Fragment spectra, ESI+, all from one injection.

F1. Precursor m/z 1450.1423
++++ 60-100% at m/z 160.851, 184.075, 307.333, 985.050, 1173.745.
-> No annotation. Elutes at 11.8 min. CE 30.

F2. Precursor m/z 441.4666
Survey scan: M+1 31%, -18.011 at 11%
++++ 60-100% at m/z 97.101 [C7H13+], 111.117 [C8H15+].
+++ 25-60% at m/z 69.070 [C5H9+], 71.085 [C5H11+], 83.086 [C6H11+], 125.132 [C9H17+], 413.502.
-> Ion C29H61O2+, likely [M+H]+ of C29H60O2; structure open. Elutes at 11.8 min. CE 30.

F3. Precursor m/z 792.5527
++++ 60-100% at m/z 184.073.
++ 5-25% at m/z 86.096 [C5H12N+], 108.062, 127.101, 146.982 [C2H5NaO4P+], 162.956, 511.395, 524.317, 593.337, 647.504, 651.537, 758.386.
+ 0-5% at m/z 561.969.
-> Composition C43H80NNaO8P+; not identified further. Likely class: Glycerophospholipids. Another ion of the same compound would help confirm this. Elutes at 11.9 min. CE 30.

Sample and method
Organism or sample type: Caenorhabditis elegans
MS platform: Thermo Orbitrap ID-X Tribrid
Material: whole worms (day 1 adults)
Time: day 1 adult
Medium: NGM plates with OP50, 51 mM NaCl
Genotype: wild type
Method: positive mode lipidomics, C18
Run details: sample source: C.Elegans tissue
Title: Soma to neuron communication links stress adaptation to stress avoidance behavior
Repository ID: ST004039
